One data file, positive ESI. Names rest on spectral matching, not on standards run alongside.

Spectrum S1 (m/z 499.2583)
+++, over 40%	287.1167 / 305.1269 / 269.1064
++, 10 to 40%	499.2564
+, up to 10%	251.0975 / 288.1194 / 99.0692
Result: Unassigned. Retention 263 s.

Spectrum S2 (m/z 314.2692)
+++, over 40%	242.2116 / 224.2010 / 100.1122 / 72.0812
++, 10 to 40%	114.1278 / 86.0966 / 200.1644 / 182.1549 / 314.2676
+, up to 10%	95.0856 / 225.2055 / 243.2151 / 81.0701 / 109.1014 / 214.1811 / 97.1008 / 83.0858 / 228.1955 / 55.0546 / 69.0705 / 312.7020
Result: Composition C18H36NO3+; not identified further. (p = 0.99). Retention 267 s.
Annotated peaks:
  314.2676 C18H36NO3+ precursor
  242.2116 C14H28NO2+ (loss of C4H8O)
  224.2010 C14H26NO+ (loss of C4H10O2)
  214.1811 C12H24NO2+ (loss of C6H12O)
  200.1644 C11H22NO2+ (loss of C7H14O)
  182.1549 C11H20NO+ (loss of C7H16O2)
  114.1278 C7H16N+
  109.1014 C8H13+
  100.1122 C6H14N+
  97.1008 C7H13+
  95.0856 C7H11+
  86.0966 C5H12N+
  81.0701 C6H9+
  72.0812 C4H10N+

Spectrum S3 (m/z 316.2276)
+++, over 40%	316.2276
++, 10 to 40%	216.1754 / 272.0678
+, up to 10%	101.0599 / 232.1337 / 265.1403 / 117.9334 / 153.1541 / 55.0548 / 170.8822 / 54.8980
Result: No confident match or formula. Retention 262 s.

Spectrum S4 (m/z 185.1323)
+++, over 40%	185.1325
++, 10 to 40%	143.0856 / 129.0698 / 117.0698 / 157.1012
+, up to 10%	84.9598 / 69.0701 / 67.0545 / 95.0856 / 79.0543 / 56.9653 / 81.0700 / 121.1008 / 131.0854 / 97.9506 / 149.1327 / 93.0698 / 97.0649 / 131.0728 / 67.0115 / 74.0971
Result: Composition C14H17+; not identified further. (p = 1.00). Retention 230 s.
Annotated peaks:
  185.1325 C14H17+ precursor
  157.1012 C12H13+ (loss of C2H4)
  143.0856 C11H11+ (loss of C3H6)
  131.0854 C10H11+ (loss of C4H6)
  129.0698 C10H9+ (loss of C4H8)
  121.1008 C9H13+ (loss of C5H4)
  117.0698 C9H9+ (loss of C5H8)
  95.0856 C7H11+ (loss of C7H6)
  93.0698 C7H9+ (loss of C7H8)
  81.0700 C6H9+ (loss of C8H8)
  79.0543 C6H7+ (loss of C8H10)
  69.0701 C5H9+ (loss of C9H8)
  67.0545 C5H7+ (loss of C9H10)

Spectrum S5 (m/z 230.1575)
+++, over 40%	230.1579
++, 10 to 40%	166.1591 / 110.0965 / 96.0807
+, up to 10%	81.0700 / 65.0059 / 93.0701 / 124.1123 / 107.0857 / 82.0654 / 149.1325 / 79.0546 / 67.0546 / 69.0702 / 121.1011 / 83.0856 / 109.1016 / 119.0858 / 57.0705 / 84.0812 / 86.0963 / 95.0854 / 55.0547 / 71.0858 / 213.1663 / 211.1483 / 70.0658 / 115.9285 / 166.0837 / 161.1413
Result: Ion C12H24NOS+, likely [M+H]+ of C12H23NOS; structure open. (p = 0.91). Retention 259 s.
Annotated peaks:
  230.1579 C12H24NOS+ precursor
  166.1591 C11H20N+ (loss of CH4OS)
  149.1325 C11H17+ (loss of CH7NOS)
  124.1123 C8H14N+ (loss of C4H10OS)
  121.1011 C9H13+ (loss of C3H11NOS)
  119.0858 C9H11+ (loss of C3H13NOS)
  110.0965 C7H12N+ (loss of C5H12OS)
  109.1016 C8H13+ (loss of C4H11NOS)
  107.0857 C8H11+ (loss of C4H13NOS)
  96.0807 C6H10N+ (loss of C6H14OS)
  95.0854 C7H11+ (loss of C5H13NOS)
  93.0701 C7H9+ (loss of C5H15NOS)
  86.0963 C5H12N+ (loss of C7H12OS)
  84.0812 C5H10N+ (loss of C7H14OS)
  83.0856 C6H11+ (loss of C6H13NOS)
  82.0654 C5H8N+ (loss of C7H16OS)
  81.0700 C6H9+ (loss of C6H15NOS)
  79.0546 C6H7+ (loss of C6H17NOS)
  71.0858 C5H11+ (loss of C7H13NOS)
  70.0658 C4H8N+ (loss of C8H16OS)
  69.0702 C5H9+ (loss of C7H15NOS)
  67.0546 C5H7+ (loss of C7H17NOS)
  65.0059 CH5OS+ (loss of C11H19N)
  57.0705 C4H9+ (loss of C8H15NOS)
  55.0547 C4H7+ (loss of C8H17NOS)

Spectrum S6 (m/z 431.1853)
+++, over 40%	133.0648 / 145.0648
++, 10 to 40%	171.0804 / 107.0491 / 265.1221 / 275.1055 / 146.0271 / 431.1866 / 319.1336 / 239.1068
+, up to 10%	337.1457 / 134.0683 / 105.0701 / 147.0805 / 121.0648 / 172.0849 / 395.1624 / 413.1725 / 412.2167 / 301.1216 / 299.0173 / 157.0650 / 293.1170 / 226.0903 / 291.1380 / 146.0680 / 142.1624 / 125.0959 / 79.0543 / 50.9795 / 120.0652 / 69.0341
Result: Composition C27H27O5+; not identified further. (p = 0.94). Retention 248 s.
Annotated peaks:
  431.1866 C27H27O5+ precursor
  319.1336 C21H19O3+ (loss of C6H8O2)
  301.1216 C21H17O2+ (loss of C6H10O3)
  293.1170 C19H17O3+ (loss of C8H10O2)
  265.1221 C18H17O2+ (loss of C9H10O3)
  239.1068 C16H15O2+ (loss of C11H12O3)
  171.0804 C12H11O+
  157.0650 C11H9O+
  147.0805 C10H11O+
  145.0648 C10H9O+
  133.0648 C9H9O+
  121.0648 C8H9O+
  107.0491 C7H7O+
  105.0701 C8H9+

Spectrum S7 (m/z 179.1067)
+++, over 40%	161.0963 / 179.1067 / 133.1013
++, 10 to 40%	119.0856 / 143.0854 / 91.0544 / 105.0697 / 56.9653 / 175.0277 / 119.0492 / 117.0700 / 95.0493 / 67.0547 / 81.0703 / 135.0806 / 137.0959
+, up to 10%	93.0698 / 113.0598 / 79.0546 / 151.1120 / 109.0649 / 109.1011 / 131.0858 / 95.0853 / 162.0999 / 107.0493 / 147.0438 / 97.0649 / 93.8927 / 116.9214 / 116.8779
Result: Ion C11H15O2+, likely [M+H]+ of C11H14O2; structure open. (p = 0.71). Retention 231 s.
Annotated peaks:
  179.1067 C11H15O2+ precursor
  161.0963 C11H13O+ (loss of H2O)
  151.1120 C10H15O+ (loss of CO)
  143.0854 C11H11+ (loss of 2 H2O)
  137.0959 C9H13O+ (loss of C2H2O)
  135.0806 C9H11O+ (loss of C2H4O)
  133.1013 C10H13+ (loss of CH2O2)
  131.0858 C10H11+ (loss of CH4O2)
  119.0856 C9H11+ (loss of C2H4O2)
  119.0492 C8H7O+ (loss of C3H8O)
  117.0700 C9H9+ (loss of C2H6O2)
  113.0598 C6H9O2+ (loss of C5H6)
  109.1011 C8H13+ (loss of C3H2O2)
  109.0649 C7H9O+ (loss of C4H6O)
  107.0493 C7H7O+ (loss of C4H8O)
  105.0697 C8H9+ (loss of C3H6O2)
  95.0853 C7H11+ (loss of C4H4O2)
  95.0493 C6H7O+ (loss of C5H8O)
  93.0698 C7H9+ (loss of C4H6O2)
  91.0544 C7H7+ (loss of C4H8O2)
  81.0703 C6H9+ (loss of C5H6O2)
  79.0546 C6H7+ (loss of C5H8O2)
  67.0547 C5H7+ (loss of C6H8O2)

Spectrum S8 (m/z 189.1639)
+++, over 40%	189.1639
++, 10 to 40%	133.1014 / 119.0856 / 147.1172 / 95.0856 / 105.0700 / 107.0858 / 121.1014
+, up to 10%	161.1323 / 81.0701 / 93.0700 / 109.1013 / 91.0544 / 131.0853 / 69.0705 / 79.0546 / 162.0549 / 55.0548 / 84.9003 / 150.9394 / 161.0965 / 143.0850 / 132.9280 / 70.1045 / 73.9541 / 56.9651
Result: Composition C14H21+; not identified further. (p = 1.00). Retention 261 s.
Annotated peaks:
  189.1639 C14H21+ precursor
  161.1323 C12H17+ (loss of C2H4)
  147.1172 C11H15+ (loss of C3H6)
  133.1014 C10H13+ (loss of C4H8)
  131.0853 C10H11+ (loss of C4H10)
  121.1014 C9H13+ (loss of C5H8)
  119.0856 C9H11+ (loss of C5H10)
  109.1013 C8H13+ (loss of C6H8)
  107.0858 C8H11+ (loss of C6H10)
  105.0700 C8H9+ (loss of C6H12)
  95.0856 C7H11+ (loss of C7H10)
  93.0700 C7H9+ (loss of C7H12)
  91.0544 C7H7+ (loss of C7H14)
  81.0701 C6H9+ (loss of C8H12)
  79.0546 C6H7+ (loss of C8H14)
  69.0705 C5H9+ (loss of C9H12)
  55.0548 C4H7+ (loss of C10H14)

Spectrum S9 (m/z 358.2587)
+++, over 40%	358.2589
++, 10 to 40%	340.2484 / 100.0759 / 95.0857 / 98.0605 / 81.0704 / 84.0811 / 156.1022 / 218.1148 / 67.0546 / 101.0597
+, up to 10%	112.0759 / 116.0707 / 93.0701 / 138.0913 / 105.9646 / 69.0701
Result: Composition C19H36NO5+; not identified further. (p = 1.00). Retention 227 s.
Annotated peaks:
  358.2589 C19H36NO5+ precursor
  340.2484 C19H34NO4+ (loss of H2O)
  156.1022 C8H14NO2+
  138.0913 C8H12NO+
  116.0707 C5H10NO2+
  112.0759 C6H10NO+
  101.0597 C5H9O2+
  100.0759 C5H10NO+
  98.0605 C5H8NO+
  95.0857 C7H11+
  93.0701 C7H9+
  84.0811 C5H10N+
  81.0704 C6H9+
  69.0701 C5H9+
  67.0546 C5H7+

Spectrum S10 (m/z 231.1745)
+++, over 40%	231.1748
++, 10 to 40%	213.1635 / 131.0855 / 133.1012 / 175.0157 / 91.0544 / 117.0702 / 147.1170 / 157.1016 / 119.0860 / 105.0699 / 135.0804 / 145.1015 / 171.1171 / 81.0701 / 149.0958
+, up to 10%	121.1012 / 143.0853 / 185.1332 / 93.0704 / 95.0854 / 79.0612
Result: Composition C16H23O+; not identified further. (p = 1.00). Retention 267 s.
Annotated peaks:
  231.1748 C16H23O+ precursor
  213.1635 C16H21+ (loss of H2O)
  185.1332 C14H17+ (loss of C2H6O)
  171.1171 C13H15+ (loss of C3H8O)
  157.1016 C12H13+ (loss of C4H10O)
  149.0958 C10H13O+ (loss of C6H10)
  147.1170 C11H15+ (loss of C5H8O)
  145.1015 C11H13+ (loss of C5H10O)
  143.0853 C11H11+ (loss of C5H12O)
  135.0804 C9H11O+ (loss of C7H12)
  133.1012 C10H13+ (loss of C6H10O)
  131.0855 C10H11+ (loss of C6H12O)
  121.1012 C9H13+ (loss of C7H10O)
  119.0860 C9H11+ (loss of C7H12O)
  117.0702 C9H9+ (loss of C7H14O)
  105.0699 C8H9+ (loss of C8H14O)
  95.0854 C7H11+ (loss of C9H12O)
  93.0704 C7H9+ (loss of C9H14O)
  91.0544 C7H7+ (loss of C9H16O)
  81.0701 C6H9+ (loss of C10H14O)

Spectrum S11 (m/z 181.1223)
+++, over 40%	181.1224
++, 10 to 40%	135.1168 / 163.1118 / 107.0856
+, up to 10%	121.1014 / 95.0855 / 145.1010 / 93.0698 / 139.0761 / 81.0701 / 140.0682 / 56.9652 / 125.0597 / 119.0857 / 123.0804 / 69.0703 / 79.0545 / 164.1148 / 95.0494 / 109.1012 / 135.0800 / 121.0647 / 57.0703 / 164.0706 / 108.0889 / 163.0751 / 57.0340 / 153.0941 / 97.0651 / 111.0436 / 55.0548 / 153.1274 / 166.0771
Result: Level 2: Dihydroactinidiolide | C11H16O2 | [M+H]+ | CC1(C)CCCC2(C)OC(=O)C=C12. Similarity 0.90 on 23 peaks. Retention 261 s.
Annotated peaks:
  181.1224 C11H17O2+ precursor
  163.1118 C11H15O+ (loss of H2O)
  153.1274 C10H17O+ (loss of CO)
  145.1010 C11H13+ (loss of 2 H2O)
  139.0761 C8H11O2+ (loss of C3H6)
  135.1168 C10H15+ (loss of CH2O2)
  125.0597 C7H9O2+ (loss of C4H8)
  123.0804 C8H11O+ (loss of C3H6O)
  121.1014 C9H13+ (loss of C2H4O2)
  121.0647 C8H9O+ (loss of C3H8O)
  119.0857 C9H11+ (loss of C2H6O2)
  111.0436 C6H7O2+ (loss of C5H10)
  109.1012 C8H13+ (loss of C3H4O2)
  107.0856 C8H11+ (loss of C3H6O2)
  97.0651 C6H9O+ (loss of C5H8O)
  95.0855 C7H11+ (loss of C4H6O2)
  93.0698 C7H9+ (loss of C4H8O2)
  81.0701 C6H9+ (loss of C5H8O2)
  79.0545 C6H7+ (loss of C5H10O2)
  69.0703 C5H9+ (loss of C6H8O2)
  57.0703 C4H9+ (loss of C7H8O2)
  55.0548 C4H7+ (loss of C7H10O2)

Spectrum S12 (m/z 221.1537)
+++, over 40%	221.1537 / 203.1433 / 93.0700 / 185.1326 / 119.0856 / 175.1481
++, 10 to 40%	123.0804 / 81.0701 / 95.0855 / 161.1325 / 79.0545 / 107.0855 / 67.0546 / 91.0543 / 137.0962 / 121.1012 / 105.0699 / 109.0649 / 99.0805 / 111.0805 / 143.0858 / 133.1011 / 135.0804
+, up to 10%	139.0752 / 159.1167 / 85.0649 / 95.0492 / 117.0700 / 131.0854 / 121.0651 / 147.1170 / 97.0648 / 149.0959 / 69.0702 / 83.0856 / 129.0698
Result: Composition C14H21O2+; not identified further. (p = 1.00). Retention 230 s.
Annotated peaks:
  221.1537 C14H21O2+ precursor
  203.1433 C14H19O+ (loss of H2O)
  185.1326 C14H17+ (loss of 2 H2O)
  175.1481 C13H19+ (loss of CH2O2)
  161.1325 C12H17+ (loss of C2H4O2)
  159.1167 C12H15+ (loss of C2H6O2)
  149.0959 C10H13O+ (loss of C4H8O)
  147.1170 C11H15+ (loss of C3H6O2)
  143.0858 C11H11+ (loss of C3H10O2)
  139.0752 C8H11O2+ (loss of C6H10)
  137.0962 C9H13O+ (loss of C5H8O)
  135.0804 C9H11O+ (loss of C5H10O)
  133.1011 C10H13+ (loss of C4H8O2)
  131.0854 C10H11+ (loss of C4H10O2)
  123.0804 C8H11O+ (loss of C6H10O)
  121.1012 C9H13+ (loss of C5H8O2)
  121.0651 C8H9O+ (loss of C6H12O)
  119.0856 C9H11+ (loss of C5H10O2)
  117.0700 C9H9+ (loss of C5H12O2)
  111.0805 C7H11O+ (loss of C7H10O)
  109.0649 C7H9O+ (loss of C7H12O)
  107.0855 C8H11+ (loss of C6H10O2)
  105.0699 C8H9+ (loss of C6H12O2)
  99.0805 C6H11O+ (loss of C8H10O)
  97.0648 C6H9O+ (loss of C8H12O)
  95.0855 C7H11+ (loss of C7H10O2)
  95.0492 C6H7O+ (loss of C8H14O)
  93.0700 C7H9+ (loss of C7H12O2)
  91.0543 C7H7+ (loss of C7H14O2)
  85.0649 C5H9O+ (loss of C9H12O)
  83.0856 C6H11+ (loss of C8H10O2)
  81.0701 C6H9+ (loss of C8H12O2)
  79.0545 C6H7+ (loss of C8H14O2)
  69.0702 C5H9+ (loss of C9H12O2)
  67.0546 C5H7+ (loss of C9H14O2)

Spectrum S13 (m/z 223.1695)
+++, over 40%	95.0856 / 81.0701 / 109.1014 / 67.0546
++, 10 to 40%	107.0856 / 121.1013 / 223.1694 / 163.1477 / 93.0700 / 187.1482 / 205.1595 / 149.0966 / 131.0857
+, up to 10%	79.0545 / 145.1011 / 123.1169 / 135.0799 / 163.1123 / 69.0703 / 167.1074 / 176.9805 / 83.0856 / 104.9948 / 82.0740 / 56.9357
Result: Composition C14H23O2+; not identified further. (p = 1.00). Retention 254 s.
Annotated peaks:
  223.1694 C14H23O2+ precursor
  205.1595 C14H21O+ (loss of H2O)
  187.1482 C14H19+ (loss of 2 H2O)
  167.1074 C10H15O2+ (loss of C4H8)
  163.1477 C12H19+ (loss of C2H4O2)
  163.1123 C11H15O+ (loss of C3H8O)
  149.0966 C10H13O+ (loss of C4H10O)
  145.1011 C11H13+ (loss of C3H10O2)
  135.0799 C9H11O+ (loss of C5H12O)
  123.1169 C9H15+ (loss of C5H8O2)
  121.1013 C9H13+ (loss of C5H10O2)
  109.1014 C8H13+ (loss of C6H10O2)
  107.0856 C8H11+ (loss of C6H12O2)
  95.0856 C7H11+ (loss of C7H12O2)
  93.0700 C7H9+ (loss of C7H14O2)
  83.0856 C6H11+ (loss of C8H12O2)
  81.0701 C6H9+ (loss of C8H14O2)
  79.0545 C6H7+ (loss of C8H16O2)
  69.0703 C5H9+ (loss of C9H14O2)
  67.0546 C5H7+ (loss of C9H16O2)

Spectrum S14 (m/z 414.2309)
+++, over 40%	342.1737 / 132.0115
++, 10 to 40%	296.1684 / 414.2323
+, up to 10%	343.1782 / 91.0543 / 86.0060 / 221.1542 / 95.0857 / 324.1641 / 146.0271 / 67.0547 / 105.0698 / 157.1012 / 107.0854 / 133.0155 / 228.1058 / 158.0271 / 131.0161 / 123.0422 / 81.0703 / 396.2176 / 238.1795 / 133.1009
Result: Ion C21H36NO5S+, likely [M+H]+ of C21H35NO5S; structure open. (p = 0.70). Retention 256 s.
Annotated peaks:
  414.2323 C21H36NO5S+ precursor
  342.1737 C17H28NO4S+ (loss of C4H8O)
  296.1684 C16H26NO2S+ (loss of C5H10O3)
  221.1542 C14H21O2+ (loss of C7H15NO3S)
  157.1012 C12H13+
  146.0271 C5H8NO2S+
  132.0115 C4H6NO2S+
  107.0854 C8H11+
  105.0698 C8H9+
  95.0857 C7H11+
  91.0543 C7H7+
  86.0060 C3H4NS+
  67.0547 C5H7+

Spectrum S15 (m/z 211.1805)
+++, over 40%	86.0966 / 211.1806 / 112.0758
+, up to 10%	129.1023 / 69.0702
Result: Composition C12H23N2O+; not identified further. (p = 1.00). Retention 265 s.
Annotated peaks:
  211.1806 C12H23N2O+ precursor
  129.1023 C6H13N2O+ (loss of C6H10)
  112.0758 C6H10NO+ (loss of C6H13N)
  86.0966 C5H12N+ (loss of C7H11NO)
  69.0702 C5H9+ (loss of C7H14N2O)

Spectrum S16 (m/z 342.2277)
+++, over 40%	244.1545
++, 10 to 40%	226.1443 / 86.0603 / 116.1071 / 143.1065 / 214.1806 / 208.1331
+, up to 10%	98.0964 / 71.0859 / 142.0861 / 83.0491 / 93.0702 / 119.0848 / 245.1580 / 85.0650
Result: Best ion formula, uncertain: C18H32NO5+. (p = 0.82). Retention 246 s.
Annotated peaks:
  244.1545 C12H22NO4+ (loss of C6H10O)
  226.1443 C12H20NO3+ (loss of C6H12O2)
  214.1806 C12H24NO2+ (loss of C6H8O3)
  208.1331 C12H18NO2+ (loss of C6H14O3)
  143.1065 C8H15O2+ (loss of C10H17NO3)
  142.0861 C7H12NO2+
  119.0848 C9H11+
  116.1071 C6H14NO+
  98.0964 C6H12N+
  93.0702 C7H9+
  86.0603 C4H8NO+
  83.0491 C5H7O+
  71.0859 C5H11+

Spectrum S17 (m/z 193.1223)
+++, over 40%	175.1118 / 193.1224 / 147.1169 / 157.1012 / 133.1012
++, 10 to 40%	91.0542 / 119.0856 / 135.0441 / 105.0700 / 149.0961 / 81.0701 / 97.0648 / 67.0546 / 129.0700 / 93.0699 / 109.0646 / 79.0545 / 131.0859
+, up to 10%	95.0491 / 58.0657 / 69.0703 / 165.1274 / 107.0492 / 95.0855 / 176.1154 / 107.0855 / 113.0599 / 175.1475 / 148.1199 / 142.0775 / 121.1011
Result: Composition C12H17O2+; not identified further. (p = 1.00). Retention 241 s.
Annotated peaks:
  193.1224 C12H17O2+ precursor
  175.1118 C12H15O+ (loss of H2O)
  165.1274 C11H17O+ (loss of CO)
  157.1012 C12H13+ (loss of 2 H2O)
  149.0961 C10H13O+ (loss of C2H4O)
  147.1169 C11H15+ (loss of CH2O2)
  135.0441 C8H7O2+ (loss of C4H10)
  133.1012 C10H13+ (loss of C2H4O2)
  131.0859 C10H11+ (loss of C2H6O2)
  129.0700 C10H9+ (loss of C2H8O2)
  119.0856 C9H11+ (loss of C3H6O2)
  113.0599 C6H9O2+ (loss of C6H8)
  109.0646 C7H9O+ (loss of C5H8O)
  107.0855 C8H11+ (loss of C4H6O2)
  107.0492 C7H7O+ (loss of C5H10O)
  105.0700 C8H9+ (loss of C4H8O2)
  97.0648 C6H9O+ (loss of C6H8O)
  95.0855 C7H11+ (loss of C5H6O2)
  95.0491 C6H7O+ (loss of C6H10O)
  93.0699 C7H9+ (loss of C5H8O2)
  91.0542 C7H7+ (loss of C5H10O2)
  81.0701 C6H9+ (loss of C6H8O2)
  79.0545 C6H7+ (loss of C6H10O2)
  69.0703 C5H9+ (loss of C7H8O2)
  67.0546 C5H7+ (loss of C7H10O2)

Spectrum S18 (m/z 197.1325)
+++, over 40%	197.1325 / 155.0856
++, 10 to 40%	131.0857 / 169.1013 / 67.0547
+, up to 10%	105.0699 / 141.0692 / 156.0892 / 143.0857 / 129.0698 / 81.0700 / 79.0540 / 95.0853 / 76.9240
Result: Composition C15H17+; not identified further. (p = 1.00). Retention 225 s.
Annotated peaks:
  197.1325 C15H17+ precursor
  169.1013 C13H13+ (loss of C2H4)
  155.0856 C12H11+ (loss of C3H6)
  143.0857 C11H11+ (loss of C4H6)
  141.0692 C11H9+ (loss of C4H8)
  131.0857 C10H11+ (loss of C5H6)
  129.0698 C10H9+ (loss of C5H8)
  105.0699 C8H9+ (loss of C7H8)
  81.0700 C6H9+ (loss of C9H8)
  79.0540 C6H7+ (loss of C9H10)
  67.0547 C5H7+ (loss of C10H10)
Chance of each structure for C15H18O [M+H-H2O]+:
  OC1(C2Cc3ccccc32)C2CCCCC21 (18%)
  6-(2,3-dihydro-1H-inden-2-yl)bicyclo[3.1.0]hexan-6-ol, OC1(C2Cc3ccccc3C2)C2CCCC21 (4%)
  not listed (78%)

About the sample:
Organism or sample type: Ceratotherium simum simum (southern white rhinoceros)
Mass spectrometer: Q Exactive
Preparation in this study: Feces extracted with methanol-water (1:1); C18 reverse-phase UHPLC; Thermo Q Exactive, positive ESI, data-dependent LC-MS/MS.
Health: healthy
Sex: female
Setting: zoo
Material: feces
Method: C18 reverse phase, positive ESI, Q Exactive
Extract: methanol-water (1:1)
Latitude and longitude as deposited: 32.88 N, 117.23 W
Study: SD Zoo - Rhino fecal samples 2019
Accession: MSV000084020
